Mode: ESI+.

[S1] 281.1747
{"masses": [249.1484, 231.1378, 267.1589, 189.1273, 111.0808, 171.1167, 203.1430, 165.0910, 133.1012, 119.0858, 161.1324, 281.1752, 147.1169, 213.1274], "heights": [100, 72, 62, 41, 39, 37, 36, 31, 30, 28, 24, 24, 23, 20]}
Best formula C16H24O4 as [M+H]+; not identified further. Observed at 6.8 min.
Peaks: 281.1752 = C16H25O4+ (precursor) | 267.1589 = C15H23O4+ (loss of CH2) | 249.1484 = C15H21O3+ (loss of CH4O) | 231.1378 = C15H19O2+ (loss of CH6O2) | 213.1274 = C15H17O+ (loss of CH8O3) | 203.1430 = C14H19O+ (loss of C2H6O3) | 189.1273 = C13H17O+ (loss of C3H8O3) | 171.1167 = C13H15+ | 165.0910 = C10H13O2+ | 161.1324 = C12H17+ | 147.1169 = C11H15+ | 133.1012 = C10H13+ | 119.0858 = C9H11+ | 111.0808 = C7H11O+

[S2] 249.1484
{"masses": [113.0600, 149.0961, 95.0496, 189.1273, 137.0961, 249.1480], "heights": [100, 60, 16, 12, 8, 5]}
Composition C15H21O3+; not identified further. Estimated probability 1.00. Observed at 6.8 min.
Peaks: 249.1480 = C15H21O3+ (precursor) | 189.1273 = C13H17O+ (loss of C2H4O2) | 149.0961 = C10H13O+ | 137.0961 = C9H13O+ | 113.0600 = C6H9O2+ | 95.0496 = C6H7O+

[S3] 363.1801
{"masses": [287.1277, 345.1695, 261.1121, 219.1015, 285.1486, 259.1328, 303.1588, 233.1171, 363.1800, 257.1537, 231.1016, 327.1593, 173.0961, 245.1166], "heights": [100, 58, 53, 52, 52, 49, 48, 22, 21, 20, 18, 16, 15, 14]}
Ion C20H27O6+, likely [M+H]+ of C20H26O6; structure open. Estimated probability 0.96. Observed at 6.9 min.
Peaks: 363.1800 = C20H27O6+ (precursor) | 345.1695 = C20H25O5+ (loss of H2O) | 327.1593 = C20H23O4+ (loss of 2 H2O) | 303.1588 = C18H23O4+ (loss of C2H4O2) | 287.1277 = C17H19O4+ (loss of C3H8O2) | 285.1486 = C18H21O3+ (loss of C2H6O3) | 261.1121 = C15H17O4+ | 259.1328 = C16H19O3+ | 257.1537 = C17H21O2+ | 245.1166 = C15H17O3+ | 233.1171 = C14H17O3+ | 231.1016 = C14H15O3+ | 219.1015 = C13H15O3+ | 173.0961 = C12H13O+

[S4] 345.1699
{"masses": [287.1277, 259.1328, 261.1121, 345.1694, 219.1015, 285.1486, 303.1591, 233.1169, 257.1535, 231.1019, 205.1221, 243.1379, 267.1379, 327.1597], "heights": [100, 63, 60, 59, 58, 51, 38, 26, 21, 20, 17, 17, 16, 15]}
Formula only (level 4): ion C20H25O5+; adduct uncertain. Possibly an in-source product of S3. Observed at 6.9 min.
Peaks: 345.1694 = C20H25O5+ (precursor) | 327.1597 = C20H23O4+ (loss of H2O) | 303.1591 = C18H23O4+ (loss of C2H2O) | 287.1277 = C17H19O4+ (loss of C3H6O) | 285.1486 = C18H21O3+ (loss of C2H4O2) | 267.1379 = C18H19O2+ (loss of C2H6O3) | 261.1121 = C15H17O4+ (loss of C5H8O) | 259.1328 = C16H19O3+ (loss of C4H6O2) | 257.1535 = C17H21O2+ (loss of C3H4O3) | 243.1379 = C16H19O2+ | 233.1169 = C14H17O3+ | 231.1019 = C14H15O3+ | 219.1015 = C13H15O3+ | 205.1221 = C13H17O2+

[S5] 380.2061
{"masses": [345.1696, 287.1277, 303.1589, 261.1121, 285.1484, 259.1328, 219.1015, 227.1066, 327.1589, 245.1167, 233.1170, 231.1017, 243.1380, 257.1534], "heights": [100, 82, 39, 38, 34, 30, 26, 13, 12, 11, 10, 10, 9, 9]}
Ion C20H30NO6+, likely [M+NH4]+ of C20H26O6; structure open. Estimated probability 0.99. Observed at 7.0 min.
Peaks: 345.1696 = C20H25O5+ (loss of H2O + NH3) | 327.1589 = C20H23O4+ (loss of 2 H2O + NH3) | 303.1589 = C18H23O4+ (loss of C2H7NO2) | 287.1277 = C17H19O4+ (loss of C3H11NO2) | 285.1484 = C18H21O3+ (loss of C2H9NO3) | 261.1121 = C15H17O4+ | 259.1328 = C16H19O3+ | 257.1534 = C17H21O2+ | 245.1167 = C15H17O3+ | 243.1380 = C16H19O2+ | 233.1170 = C14H17O3+ | 231.1017 = C14H15O3+ | 219.1015 = C13H15O3+

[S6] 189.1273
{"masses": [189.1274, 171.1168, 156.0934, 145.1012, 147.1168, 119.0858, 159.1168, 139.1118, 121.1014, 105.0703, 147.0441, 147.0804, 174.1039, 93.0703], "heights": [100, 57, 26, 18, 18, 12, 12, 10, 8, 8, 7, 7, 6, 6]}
Composition C13H17O+; not identified further. Estimated probability 1.00. Observed at 7.2 min.
Peaks: 189.1274 = C13H17O+ (precursor) | 174.1039 = C12H14O+• | 171.1168 = C13H15+ (loss of H2O) | 159.1168 = C12H15+ (loss of CH2O) | 156.0934 = C12H12+• | 147.1168 = C11H15+ (loss of C2H2O) | 147.0804 = C10H11O+ (loss of C3H6) | 145.1012 = C11H13+ (loss of C2H4O) | 139.1118 = C9H15O+ (loss of C4H2) | 121.1014 = C9H13+ (loss of C4H4O) | 119.0858 = C9H11+ (loss of C4H6O) | 105.0703 = C8H9+ (loss of C5H8O) | 93.0703 = C7H9+ (loss of C6H8O)

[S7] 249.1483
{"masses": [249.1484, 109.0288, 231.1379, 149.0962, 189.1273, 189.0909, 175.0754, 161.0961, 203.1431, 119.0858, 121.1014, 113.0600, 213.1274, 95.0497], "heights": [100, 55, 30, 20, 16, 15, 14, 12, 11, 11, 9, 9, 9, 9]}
Composition C15H21O3+; not identified further. Estimated probability 1.00. Observed at 7.2 min.
Peaks: 249.1484 = C15H21O3+ (precursor) | 231.1379 = C15H19O2+ (loss of H2O) | 213.1274 = C15H17O+ (loss of 2 H2O) | 203.1431 = C14H19O+ (loss of CH2O2) | 189.1273 = C13H17O+ (loss of C2H4O2) | 189.0909 = C12H13O2+ (loss of C3H8O) | 175.0754 = C11H11O2+ (loss of C4H10O) | 161.0961 = C11H13O+ (loss of C4H8O2) | 149.0962 = C10H13O+ | 121.1014 = C9H13+ | 119.0858 = C9H11+ | 113.0600 = C6H9O2+ | 109.0288 = C6H5O2+ | 95.0497 = C6H7O+

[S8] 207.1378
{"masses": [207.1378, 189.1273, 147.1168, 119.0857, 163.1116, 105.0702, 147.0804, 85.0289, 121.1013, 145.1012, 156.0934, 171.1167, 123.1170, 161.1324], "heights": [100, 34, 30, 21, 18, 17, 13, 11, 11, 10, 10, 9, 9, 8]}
Ion C13H19O2+, likely [M+H]+ of C13H18O2; structure open. Estimated probability 0.77. Observed at 7.2 min.
Peaks: 207.1378 = C13H19O2+ (precursor) | 189.1273 = C13H17O+ (loss of H2O) | 171.1167 = C13H15+ (loss of 2 H2O) | 163.1116 = C11H15O+ (loss of C2H4O) | 161.1324 = C12H17+ (loss of CH2O2) | 156.0934 = C12H12+• | 147.1168 = C11H15+ (loss of C2H4O2) | 147.0804 = C10H11O+ (loss of C3H8O) | 145.1012 = C11H13+ (loss of C2H6O2) | 123.1170 = C9H15+ (loss of C4H4O2) | 121.1013 = C9H13+ (loss of C4H6O2) | 119.0857 = C9H11+ (loss of C4H8O2) | 105.0702 = C8H9+ | 85.0289 = C4H5O2+
Structure candidates for C13H18O2 [M+H]+, most likely first: CC1=CCC2(O1)C(C)=CC(=O)CC2(C)C (0.03) | 4-Oxo-b-ionone, CC(=O)C=CC1=C(C)C(=O)CCC1(C)C (0.03) | 3,5,5-trimethyl-4-[(E)-3-oxobut-1-enyl]cyclohex-2-en-1-one, CC(=O)C=CC1C(C)=CC(=O)CC1(C)C (0.03) | C=C1C=CCC(C)(C)C1(O)C=CC(C)=O (0.03) | none of these (0.88)

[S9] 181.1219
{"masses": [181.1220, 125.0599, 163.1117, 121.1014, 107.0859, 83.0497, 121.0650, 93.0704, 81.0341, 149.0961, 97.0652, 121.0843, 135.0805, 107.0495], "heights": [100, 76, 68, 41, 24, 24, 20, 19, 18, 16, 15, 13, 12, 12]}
Composition C11H17O2+; not identified further. Estimated probability 1.00. Observed at 7.3 min.
Peaks: 181.1220 = C11H17O2+ (precursor) | 163.1117 = C11H15O+ (loss of H2O) | 149.0961 = C10H13O+ (loss of CH4O) | 135.0805 = C9H11O+ (loss of C2H6O) | 125.0599 = C7H9O2+ (loss of C4H8) | 121.1014 = C9H13+ (loss of C2H4O2) | 121.0650 = C8H9O+ (loss of C3H8O) | 107.0859 = C8H11+ (loss of C3H6O2) | 107.0495 = C7H7O+ (loss of C4H10O) | 97.0652 = C6H9O+ (loss of C5H8O) | 93.0704 = C7H9+ (loss of C4H8O2) | 83.0497 = C5H7O+ (loss of C6H10O) | 81.0341 = C5H5O+

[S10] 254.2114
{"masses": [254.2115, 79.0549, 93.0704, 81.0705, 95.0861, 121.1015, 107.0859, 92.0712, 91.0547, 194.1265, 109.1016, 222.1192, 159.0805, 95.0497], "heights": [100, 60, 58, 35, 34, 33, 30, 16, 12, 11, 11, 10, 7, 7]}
Composition C15H28NO2+; not identified further. Estimated probability 0.99. Observed at 7.3 min.
Peaks: 254.2115 = C15H28NO2+ (precursor) | 121.1015 = C9H13+ | 109.1016 = C8H13+ | 107.0859 = C8H11+ | 95.0861 = C7H11+ | 95.0497 = C6H7O+ | 93.0704 = C7H9+ | 91.0547 = C7H7+ | 81.0705 = C6H9+ | 79.0549 = C6H7+

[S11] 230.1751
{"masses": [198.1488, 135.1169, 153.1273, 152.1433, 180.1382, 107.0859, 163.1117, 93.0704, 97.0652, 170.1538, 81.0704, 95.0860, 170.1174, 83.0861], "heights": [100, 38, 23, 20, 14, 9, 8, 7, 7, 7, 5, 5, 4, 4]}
Ion C12H24NO3+, likely [M+H]+ of C12H23NO3; structure open. Likely class: Fatty Acyls. Estimated probability 1.00. Observed at 7.3 min.
Peaks: 198.1488 = C11H20NO2+ (loss of CH4O) | 180.1382 = C11H18NO+ (loss of CH6O2) | 170.1538 = C10H20NO+ (loss of C2H4O2) | 170.1174 = C9H16NO2+ (loss of C3H8O) | 163.1117 = C11H15O+ (loss of CH9NO2) | 153.1273 = C10H17O+ (loss of C2H7NO2) | 152.1433 = C10H18N+ (loss of C2H6O3) | 135.1169 = C10H15+ (loss of C2H9NO3) | 107.0859 = C8H11+ | 97.0652 = C6H9O+ | 95.0860 = C7H11+ | 93.0704 = C7H9+ | 83.0861 = C6H11+ | 81.0704 = C6H9+

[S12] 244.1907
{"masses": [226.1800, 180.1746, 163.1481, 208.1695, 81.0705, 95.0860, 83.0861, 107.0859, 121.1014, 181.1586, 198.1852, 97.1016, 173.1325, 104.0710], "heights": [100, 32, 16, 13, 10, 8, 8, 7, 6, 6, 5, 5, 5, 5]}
Ion C13H26NO3+, likely [M+H]+ of C13H25NO3; structure open. Likely class: Fatty Acyls. Estimated probability 0.98. Observed at 7.4 min.
Peaks: 226.1800 = C13H24NO2+ (loss of H2O) | 208.1695 = C13H22NO+ (loss of 2 H2O) | 198.1852 = C12H24NO+ (loss of CH2O2) | 181.1586 = C12H21O+ (loss of CH5NO2) | 180.1746 = C12H22N+ (loss of CH2O2 + H2O) | 173.1325 = C13H17+ (loss of H9NO3) | 163.1481 = C12H19+ (loss of CH7NO3) | 121.1014 = C9H13+ | 107.0859 = C8H11+ | 104.0710 = C4H10NO2+ | 97.1016 = C7H13+ | 95.0860 = C7H11+ | 83.0861 = C6H11+ | 81.0705 = C6H9+
Structure candidates for C13H25NO3 [M+H]+, most likely first: 13-amino-13-oxotridecanoic acid, NC(=O)CCCCCCCCCCCC(=O)O (in silico) (0.21) | none of these (0.79)

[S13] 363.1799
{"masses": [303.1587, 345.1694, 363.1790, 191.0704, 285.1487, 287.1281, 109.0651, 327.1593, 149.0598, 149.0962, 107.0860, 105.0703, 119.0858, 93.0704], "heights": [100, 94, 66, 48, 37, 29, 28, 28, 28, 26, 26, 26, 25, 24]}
Composition C20H27O6+; not identified further. Estimated probability 1.00. Observed at 7.5 min.
Peaks: 363.1790 = C20H27O6+ (precursor) | 345.1694 = C20H25O5+ (loss of H2O) | 327.1593 = C20H23O4+ (loss of 2 H2O) | 303.1587 = C18H23O4+ (loss of C2H4O2) | 287.1281 = C17H19O4+ (loss of C3H8O2) | 285.1487 = C18H21O3+ (loss of C2H6O3) | 191.0704 = C11H11O3+ | 149.0962 = C10H13O+ | 149.0598 = C9H9O2+ | 119.0858 = C9H11+ | 109.0651 = C7H9O+ | 107.0860 = C8H11+ | 105.0703 = C8H9+ | 93.0704 = C7H9+

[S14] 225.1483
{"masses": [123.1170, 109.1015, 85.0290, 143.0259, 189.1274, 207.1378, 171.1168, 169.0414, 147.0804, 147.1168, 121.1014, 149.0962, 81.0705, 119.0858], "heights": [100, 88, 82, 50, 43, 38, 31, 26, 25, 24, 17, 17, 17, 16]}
Ion C13H21O3+, likely [M+H]+ of C13H20O3; structure open. Estimated probability 0.95. Observed at 7.5 min.
Peaks: 207.1378 = C13H19O2+ (loss of H2O) | 189.1274 = C13H17O+ (loss of 2 H2O) | 171.1168 = C13H15+ (loss of 3 H2O) | 149.0962 = C10H13O+ (loss of C3H8O2) | 147.1168 = C11H15+ (loss of C2H6O3) | 147.0804 = C10H11O+ (loss of C3H10O2) | 123.1170 = C9H15+ | 121.1014 = C9H13+ | 119.0858 = C9H11+ | 109.1015 = C8H13+ | 85.0290 = C4H5O2+ | 81.0705 = C6H9+

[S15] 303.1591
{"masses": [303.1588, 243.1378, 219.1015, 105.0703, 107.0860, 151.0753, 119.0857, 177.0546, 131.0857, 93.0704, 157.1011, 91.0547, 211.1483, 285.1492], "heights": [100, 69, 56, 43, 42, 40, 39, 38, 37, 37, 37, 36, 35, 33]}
Composition C18H23O4+; not identified further. Estimated probability 0.99. Observed at 7.5 min.
Peaks: 303.1588 = C18H23O4+ (precursor) | 285.1492 = C18H21O3+ (loss of H2O) | 243.1378 = C16H19O2+ (loss of C2H4O2) | 219.1015 = C13H15O3+ (loss of C5H8O) | 211.1483 = C16H19+ (loss of C2H4O4) | 177.0546 = C10H9O3+ | 157.1011 = C12H13+ | 151.0753 = C9H11O2+ | 131.0857 = C10H11+ | 119.0857 = C9H11+ | 107.0860 = C8H11+ | 105.0703 = C8H9+ | 93.0704 = C7H9+ | 91.0547 = C7H7+

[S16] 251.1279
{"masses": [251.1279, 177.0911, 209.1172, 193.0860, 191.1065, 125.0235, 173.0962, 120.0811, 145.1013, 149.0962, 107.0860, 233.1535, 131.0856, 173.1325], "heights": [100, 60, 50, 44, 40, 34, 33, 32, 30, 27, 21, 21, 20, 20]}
C14H19O4+ fits the precursor and fragments; [M+H]+ of C14H18O4. Structure not assigned. Observed at 7.6 min.
Peaks: 251.1279 = C14H19O4+ (precursor) | 209.1172 = C12H17O3+ (loss of C2H2O) | 193.0860 = C11H13O3+ (loss of C3H6O) | 191.1065 = C12H15O2+ (loss of C2H4O2) | 177.0911 = C11H13O2+ (loss of C3H6O2) | 173.1325 = C13H17+ (loss of CH2O4) | 173.0962 = C12H13O+ (loss of C2H6O3) | 149.0962 = C10H13O+ | 145.1013 = C11H13+ | 131.0856 = C10H11+ | 125.0235 = C6H5O3+ | 107.0860 = C8H11+

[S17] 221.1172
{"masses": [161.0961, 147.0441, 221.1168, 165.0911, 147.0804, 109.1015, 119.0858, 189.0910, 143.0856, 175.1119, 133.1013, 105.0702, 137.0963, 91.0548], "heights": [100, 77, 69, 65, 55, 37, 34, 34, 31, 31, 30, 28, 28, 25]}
Composition C13H17O3+; not identified further. Estimated probability 1.00. Observed at 7.6 min.
Peaks: 221.1168 = C13H17O3+ (precursor) | 189.0910 = C12H13O2+ (loss of CH4O) | 175.1119 = C12H15O+ (loss of CH2O2) | 165.0911 = C10H13O2+ (loss of C3H4O) | 161.0961 = C11H13O+ (loss of C2H4O2) | 147.0804 = C10H11O+ (loss of C3H6O2) | 147.0441 = C9H7O2+ (loss of C4H10O) | 143.0856 = C11H11+ (loss of C2H6O3) | 137.0963 = C9H13O+ (loss of C4H4O2) | 133.1013 = C10H13+ (loss of C3H4O3) | 119.0858 = C9H11+ | 109.1015 = C8H13+ | 105.0702 = C8H9+ | 91.0548 = C7H7+

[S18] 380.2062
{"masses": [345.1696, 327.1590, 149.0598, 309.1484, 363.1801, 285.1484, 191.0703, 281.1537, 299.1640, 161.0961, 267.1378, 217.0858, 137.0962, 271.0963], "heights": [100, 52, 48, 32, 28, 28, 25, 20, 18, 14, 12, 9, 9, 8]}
Ion C20H30NO6+, likely [M+NH4]+ of C20H26O6; structure open. Estimated probability 0.99. Observed at 7.6 min.
Peaks: 363.1801 = C20H27O6+ (loss of NH3) | 345.1696 = C20H25O5+ (loss of H2O + NH3) | 327.1590 = C20H23O4+ (loss of 2 H2O + NH3) | 309.1484 = C20H21O3+ (loss of H9NO3) | 299.1640 = C19H23O3+ (loss of CH7NO3) | 285.1484 = C18H21O3+ (loss of C2H9NO3) | 281.1537 = C19H21O2+ (loss of CH9NO4) | 267.1378 = C18H19O2+ | 217.0858 = C13H13O3+ | 191.0703 = C11H11O3+ | 161.0961 = C11H13O+ | 149.0598 = C9H9O2+ | 137.0962 = C9H13O+

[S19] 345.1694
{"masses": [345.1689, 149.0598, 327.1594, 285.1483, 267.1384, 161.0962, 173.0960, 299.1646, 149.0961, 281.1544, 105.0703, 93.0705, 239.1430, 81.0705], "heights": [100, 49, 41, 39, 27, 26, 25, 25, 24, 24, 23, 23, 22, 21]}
Composition C20H25O5+; not identified further. Estimated probability 1.00. Observed at 7.7 min.
Peaks: 345.1689 = C20H25O5+ (precursor) | 327.1594 = C20H23O4+ (loss of H2O) | 299.1646 = C19H23O3+ (loss of CH2O2) | 285.1483 = C18H21O3+ (loss of C2H4O2) | 281.1544 = C19H21O2+ (loss of CH2O2 + H2O) | 267.1384 = C18H19O2+ (loss of C2H6O3) | 239.1430 = C17H19O+ | 173.0960 = C12H13O+ | 161.0962 = C11H13O+ | 149.0961 = C10H13O+ | 149.0598 = C9H9O2+ | 105.0703 = C8H9+ | 93.0705 = C7H9+ | 81.0705 = C6H9+

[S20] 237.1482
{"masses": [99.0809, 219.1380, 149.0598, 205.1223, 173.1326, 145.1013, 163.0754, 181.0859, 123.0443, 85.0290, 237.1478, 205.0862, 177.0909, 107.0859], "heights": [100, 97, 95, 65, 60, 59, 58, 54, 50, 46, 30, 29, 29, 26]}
Formula only (level 4): ion C14H21O3+; adduct uncertain. Observed at 7.7 min.
Peaks: 237.1478 = C14H21O3+ (precursor) | 219.1380 = C14H19O2+ (loss of H2O) | 205.1223 = C13H17O2+ (loss of CH4O) | 181.0859 = C10H13O3+ (loss of C4H8) | 177.0909 = C11H13O2+ (loss of C3H8O) | 173.1326 = C13H17+ (loss of CH2O2 + H2O) | 163.0754 = C10H11O2+ (loss of C4H10O) | 149.0598 = C9H9O2+ (loss of C5H12O) | 145.1013 = C11H13+ (loss of C3H8O3) | 123.0443 = C7H7O2+ | 107.0859 = C8H11+ | 99.0809 = C6H11O+ | 85.0290 = C4H5O2+

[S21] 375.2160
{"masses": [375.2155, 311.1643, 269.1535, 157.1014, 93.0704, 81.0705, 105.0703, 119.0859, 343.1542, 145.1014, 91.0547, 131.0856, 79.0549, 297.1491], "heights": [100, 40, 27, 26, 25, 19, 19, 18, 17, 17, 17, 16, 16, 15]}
Composition C22H31O5+; not identified further. Estimated probability 1.00. Observed at 7.8 min.
Peaks: 375.2155 = C22H31O5+ (precursor) | 311.1643 = C20H23O3+ (loss of C2H8O2) | 297.1491 = C19H21O3+ (loss of C3H10O2) | 269.1535 = C18H21O2+ | 157.1014 = C12H13+ | 145.1014 = C11H13+ | 131.0856 = C10H11+ | 119.0859 = C9H11+ | 105.0703 = C8H9+ | 93.0704 = C7H9+ | 91.0547 = C7H7+ | 81.0705 = C6H9+ | 79.0549 = C6H7+

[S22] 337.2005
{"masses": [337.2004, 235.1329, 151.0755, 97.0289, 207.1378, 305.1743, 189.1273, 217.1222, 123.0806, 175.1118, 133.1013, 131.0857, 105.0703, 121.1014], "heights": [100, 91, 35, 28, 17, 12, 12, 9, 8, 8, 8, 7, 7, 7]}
Composition C19H29O5+; not identified further. Estimated probability 1.00. Observed at 7.8 min.
Peaks: 337.2004 = C19H29O5+ (precursor) | 305.1743 = C18H25O4+ (loss of CH4O) | 235.1329 = C14H19O3+ | 217.1222 = C14H17O2+ | 207.1378 = C13H19O2+ | 189.1273 = C13H17O+ | 175.1118 = C12H15O+ | 151.0755 = C9H11O2+ | 133.1013 = C10H13+ | 131.0857 = C10H11+ | 123.0806 = C8H11O+ | 121.1014 = C9H13+ | 105.0703 = C8H9+ | 97.0289 = C5H5O2+

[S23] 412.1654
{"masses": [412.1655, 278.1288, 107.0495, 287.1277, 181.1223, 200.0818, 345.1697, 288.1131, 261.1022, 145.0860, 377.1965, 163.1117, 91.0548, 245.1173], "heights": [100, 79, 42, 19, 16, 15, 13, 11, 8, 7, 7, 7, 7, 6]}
Tentative: Coelenteramide (C25H21N3O3, [M+H]+), c1cc(CC(O)=Nc2ncc(-c3ccc(O)cc3)nc2Cc2ccccc2)ccc1O, or a close isomer. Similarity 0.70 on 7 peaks. Observed at 7.8 min.
Peaks: 412.1655 = C25H22N3O3+ (precursor) | 288.1131 = C18H14N3O+ | 278.1288 = C17H16N3O+ | 261.1022 = C17H13N2O+ | 200.0818 = C11H10N3O+ | 107.0495 = C7H7O+ | 91.0548 = C7H7+

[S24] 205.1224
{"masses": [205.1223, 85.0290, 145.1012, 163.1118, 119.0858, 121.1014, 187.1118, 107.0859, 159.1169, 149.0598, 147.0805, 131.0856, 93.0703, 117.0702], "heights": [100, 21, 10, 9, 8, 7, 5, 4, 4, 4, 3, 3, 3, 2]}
Composition C13H17O2+; not identified further. Estimated probability 1.00. Observed at 8.0 min.
Peaks: 205.1223 = C13H17O2+ (precursor) | 187.1118 = C13H15O+ (loss of H2O) | 163.1118 = C11H15O+ (loss of C2H2O) | 159.1169 = C12H15+ (loss of CH2O2) | 149.0598 = C9H9O2+ (loss of C4H8) | 147.0805 = C10H11O+ (loss of C3H6O) | 145.1012 = C11H13+ (loss of C2H4O2) | 131.0856 = C10H11+ (loss of C3H6O2) | 121.1014 = C9H13+ (loss of C4H4O2) | 119.0858 = C9H11+ (loss of C4H6O2) | 117.0702 = C9H9+ (loss of C4H8O2) | 107.0859 = C8H11+ (loss of C5H6O2) | 93.0703 = C7H9+ | 85.0290 = C4H5O2+

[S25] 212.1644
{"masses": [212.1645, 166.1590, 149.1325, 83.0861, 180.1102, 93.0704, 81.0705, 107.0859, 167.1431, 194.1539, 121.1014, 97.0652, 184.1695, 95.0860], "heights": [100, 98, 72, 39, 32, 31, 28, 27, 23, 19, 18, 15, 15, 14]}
Composition C12H22NO2+; not identified further. Estimated probability 1.00. Observed at 8.2 min.
Peaks: 212.1645 = C12H22NO2+ (precursor) | 194.1539 = C12H20NO+ (loss of H2O) | 184.1695 = C11H22NO+ (loss of CO) | 167.1431 = C11H19O+ (loss of CH3NO) | 166.1590 = C11H20N+ (loss of CH2O2) | 149.1325 = C11H17+ (loss of CH5NO2) | 121.1014 = C9H13+ (loss of C3H9NO2) | 107.0859 = C8H11+ | 97.0652 = C6H9O+ | 95.0860 = C7H11+ | 93.0704 = C7H9+ | 83.0861 = C6H11+ | 81.0705 = C6H9+

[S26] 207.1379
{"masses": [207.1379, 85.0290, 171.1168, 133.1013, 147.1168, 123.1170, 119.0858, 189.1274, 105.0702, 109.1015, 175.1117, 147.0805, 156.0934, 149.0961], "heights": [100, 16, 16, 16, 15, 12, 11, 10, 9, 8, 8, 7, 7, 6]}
Composition C13H19O2+; not identified further. Estimated probability 1.00. Observed at 8.3 min.
Peaks: 207.1379 = C13H19O2+ (precursor) | 189.1274 = C13H17O+ (loss of H2O) | 175.1117 = C12H15O+ (loss of CH4O) | 171.1168 = C13H15+ (loss of 2 H2O) | 156.0934 = C12H12+• | 149.0961 = C10H13O+ (loss of C3H6O) | 147.1168 = C11H15+ (loss of C2H4O2) | 147.0805 = C10H11O+ (loss of C3H8O) | 133.1013 = C10H13+ (loss of C3H6O2) | 123.1170 = C9H15+ (loss of C4H4O2) | 119.0858 = C9H11+ (loss of C4H8O2) | 109.1015 = C8H13+ (loss of C5H6O2) | 105.0702 = C8H9+ | 85.0290 = C4H5O2+

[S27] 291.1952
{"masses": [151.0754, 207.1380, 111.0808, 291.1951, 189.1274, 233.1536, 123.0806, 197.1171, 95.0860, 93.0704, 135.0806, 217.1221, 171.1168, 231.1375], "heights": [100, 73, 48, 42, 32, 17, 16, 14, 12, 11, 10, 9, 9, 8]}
Composition C18H27O3+; not identified further. Estimated probability 0.99. Observed at 8.3 min.
Peaks: 291.1951 = C18H27O3+ (precursor) | 233.1536 = C15H21O2+ (loss of C3H6O) | 231.1375 = C15H19O2+ (loss of C3H8O) | 217.1221 = C14H17O2+ (loss of C4H10O) | 207.1380 = C13H19O2+ (loss of C5H8O) | 197.1171 = C11H17O3+ (loss of C7H10) | 189.1274 = C13H17O+ | 171.1168 = C13H15+ | 151.0754 = C9H11O2+ | 135.0806 = C9H11O+ | 123.0806 = C8H11O+ | 111.0808 = C7H11O+ | 95.0860 = C7H11+ | 93.0704 = C7H9+

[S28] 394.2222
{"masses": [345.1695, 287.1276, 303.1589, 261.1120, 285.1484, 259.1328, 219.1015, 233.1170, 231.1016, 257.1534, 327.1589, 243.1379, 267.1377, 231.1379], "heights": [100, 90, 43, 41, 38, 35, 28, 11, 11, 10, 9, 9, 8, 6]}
Ion C21H32NO6+, likely [M+NH4]+ of C21H28O6; structure open. Estimated probability 0.98. Observed at 8.3 min.
Peaks: 345.1695 = C20H25O5+ (loss of CH7NO) | 327.1589 = C20H23O4+ (loss of CH9NO2) | 303.1589 = C18H23O4+ (loss of C3H9NO2) | 285.1484 = C18H21O3+ | 267.1377 = C18H19O2+ | 261.1120 = C15H17O4+ | 259.1328 = C16H19O3+ | 257.1534 = C17H21O2+ | 243.1379 = C16H19O2+ | 233.1170 = C14H17O3+ | 231.1379 = C15H19O2+ | 231.1016 = C14H15O3+ | 219.1015 = C13H15O3+

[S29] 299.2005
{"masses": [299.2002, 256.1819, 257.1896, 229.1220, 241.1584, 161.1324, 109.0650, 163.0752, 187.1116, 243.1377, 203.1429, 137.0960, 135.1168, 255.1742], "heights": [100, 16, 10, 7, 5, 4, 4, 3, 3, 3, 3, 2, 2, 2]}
Composition C20H27O2+; not identified further. Estimated probability 1.00. Observed at 8.3 min.
Peaks: 299.2002 = C20H27O2+ (precursor) | 257.1896 = C18H25O+ (loss of C2H2O) | 256.1819 = C18H24O+• | 255.1742 = C18H23O+ (loss of C2H4O) | 243.1377 = C16H19O2+ (loss of C4H8) | 241.1584 = C17H21O+ (loss of C3H6O) | 229.1220 = C15H17O2+ (loss of C5H10) | 203.1429 = C14H19O+ (loss of C6H8O) | 187.1116 = C13H15O+ | 163.0752 = C10H11O2+ | 161.1324 = C12H17+ | 137.0960 = C9H13O+ | 135.1168 = C10H15+ | 109.0650 = C7H9O+

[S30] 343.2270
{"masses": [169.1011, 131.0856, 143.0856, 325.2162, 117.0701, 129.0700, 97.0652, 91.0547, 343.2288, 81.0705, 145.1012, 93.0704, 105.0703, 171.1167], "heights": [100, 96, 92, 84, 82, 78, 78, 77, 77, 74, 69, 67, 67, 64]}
Composition C22H31O3+; not identified further. Estimated probability 1.00. Observed at 8.3 min.
Peaks: 343.2288 = C22H31O3+ (precursor) | 325.2162 = C22H29O2+ (loss of H2O) | 171.1167 = C13H15+ | 169.1011 = C13H13+ | 145.1012 = C11H13+ | 143.0856 = C11H11+ | 131.0856 = C10H11+ | 129.0700 = C10H9+ | 117.0701 = C9H9+ | 105.0703 = C8H9+ | 97.0652 = C6H9O+ | 93.0704 = C7H9+ | 91.0547 = C7H7+ | 81.0705 = C6H9+

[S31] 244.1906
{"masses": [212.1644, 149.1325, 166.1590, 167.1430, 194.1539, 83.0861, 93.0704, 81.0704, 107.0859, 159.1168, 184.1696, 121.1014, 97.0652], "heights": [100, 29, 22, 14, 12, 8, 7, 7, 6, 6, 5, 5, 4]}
Ion C13H26NO3+, likely [M+H]+ of C13H25NO3; structure open. Estimated probability 1.00. Observed at 8.4 min.
Peaks: 212.1644 = C12H22NO2+ (loss of CH4O) | 194.1539 = C12H20NO+ (loss of CH6O2) | 184.1696 = C11H22NO+ (loss of C2H4O2) | 167.1430 = C11H19O+ (loss of C2H7NO2) | 166.1590 = C11H20N+ (loss of C2H6O3) | 159.1168 = C12H15+ (loss of CH11NO3) | 149.1325 = C11H17+ (loss of C2H9NO3) | 121.1014 = C9H13+ | 107.0859 = C8H11+ | 97.0652 = C6H9O+ | 93.0704 = C7H9+ | 83.0861 = C6H11+ | 81.0704 = C6H9+

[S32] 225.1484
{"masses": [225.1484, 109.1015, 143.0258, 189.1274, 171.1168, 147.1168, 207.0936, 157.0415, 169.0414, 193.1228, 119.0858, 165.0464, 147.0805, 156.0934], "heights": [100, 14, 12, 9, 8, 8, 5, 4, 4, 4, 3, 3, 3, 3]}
Ion C13H21O3+, likely [M+H]+ of C13H20O3; structure open. Estimated probability 0.95. Observed at 8.4 min.
Peaks: 225.1484 = C13H21O3+ (precursor) | 193.1228 = C12H17O2+ (loss of CH4O) | 189.1274 = C13H17O+ (loss of 2 H2O) | 171.1168 = C13H15+ (loss of 3 H2O) | 156.0934 = C12H12+• | 147.1168 = C11H15+ (loss of C2H6O3) | 147.0805 = C10H11O+ (loss of C3H10O2) | 119.0858 = C9H11+ | 109.1015 = C8H13+

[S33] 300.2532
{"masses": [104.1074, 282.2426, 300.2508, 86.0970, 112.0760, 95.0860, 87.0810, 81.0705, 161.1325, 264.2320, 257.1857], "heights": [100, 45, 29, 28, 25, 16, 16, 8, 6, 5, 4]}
Ion C17H34NO3+, likely [M+H]+ of C17H33NO3; structure open. Estimated probability 0.93. Observed at 8.4 min.
Peaks: 300.2508 = C17H34NO3+ (precursor) | 282.2426 = C17H32NO2+ (loss of H2O) | 264.2320 = C17H30NO+ (loss of 2 H2O) | 161.1325 = C12H17+ | 112.0760 = C6H10NO+ | 104.1074 = C5H14NO+ | 95.0860 = C7H11+ | 87.0810 = C5H11O+ | 86.0970 = C5H12N+ | 81.0705 = C6H9+

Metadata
Study organism: Lingulodinium
Mass spectrometer: Q Exactive
Study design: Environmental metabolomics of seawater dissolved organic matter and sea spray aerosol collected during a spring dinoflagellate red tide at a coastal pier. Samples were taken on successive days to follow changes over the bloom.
This injection: material: seawater dissolved organic matter (PPL extracted); method: positive mode; setting: coastal pier, red tide bloom
Dataset: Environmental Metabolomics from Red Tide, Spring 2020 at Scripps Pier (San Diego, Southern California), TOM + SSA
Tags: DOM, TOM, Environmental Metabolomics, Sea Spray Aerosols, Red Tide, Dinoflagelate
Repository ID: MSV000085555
